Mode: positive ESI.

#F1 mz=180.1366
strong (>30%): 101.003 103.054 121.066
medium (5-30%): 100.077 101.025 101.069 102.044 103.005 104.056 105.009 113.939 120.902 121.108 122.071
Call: The ion is C11H18NO+. Confidence 0.94. RT 0.6 min.
Peak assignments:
  121.066 C8H9O+ loss of C3H9N
  103.054 C8H7+ loss of C3H11NO
  100.077 C5H10NO+ loss of C6H8

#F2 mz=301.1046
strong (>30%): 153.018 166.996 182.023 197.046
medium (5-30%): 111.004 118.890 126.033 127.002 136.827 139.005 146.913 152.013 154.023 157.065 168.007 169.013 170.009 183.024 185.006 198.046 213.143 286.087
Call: Ion C17H17O5+, likely [M+H]+ of C17H16O5; structure open. Confidence 0.82. RT 4.8 min.
Ranked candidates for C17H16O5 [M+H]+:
  COc1cc(O)c(C(=O)C=Cc2ccccc2)c(O)c1OC, p=0.21
  COc1cc(O)c(OC)c(O)c1C(=O)C=Cc1ccccc1, p=0.13
  COc1cc(OC)c(C(=O)C=Cc2ccccc2)c(O)c1O, p=0.11
  COc1cc(O)c(O)c(OC)c1C(=O)C=Cc1ccccc1, p=0.03
  not listed, p=0.52
Peak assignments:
  197.046 C9H9O5+
  169.013 C7H5O5+
  157.065 C11H9O+
  153.018 C7H5O4+
  127.002 C5H3O4+

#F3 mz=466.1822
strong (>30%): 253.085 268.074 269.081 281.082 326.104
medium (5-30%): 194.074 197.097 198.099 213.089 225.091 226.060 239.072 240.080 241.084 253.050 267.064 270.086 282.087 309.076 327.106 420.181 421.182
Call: Ion C26H28NO7+, likely [M+H]+ of C26H27NO7; structure open. Confidence 0.96. RT 4.9 min.
Peak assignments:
  420.181 C25H26NO5+ loss of CH2O2
  326.104 C18H16NO5+
  309.076 C18H13O5+
  281.082 C17H13O4+
  269.081 C16H13O4+
  267.064 C16H11O4+
  253.085 C16H13O3+
  253.050 C15H9O4+
  241.084 C15H13O3+
  240.080 C18H10N+
  239.072 C15H11O3+
  225.091 C15H13O2+
  213.089 C14H13O2+
  197.097 C14H13O+

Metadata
MS platform: maXis
Preparation in this study: Compounds diluted from 10 mM DMSO stock to 10 µM in methanol; Kinetex C18 column, 7 min water-acetonitrile gradient with 0.1% formic acid; maXis qTOF, positive ESI, data-dependent MS/MS.
Run type: standard
Method: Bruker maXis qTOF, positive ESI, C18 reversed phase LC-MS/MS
Material: natural product library compound MLS000863647
Project: NIH Natural Products Library
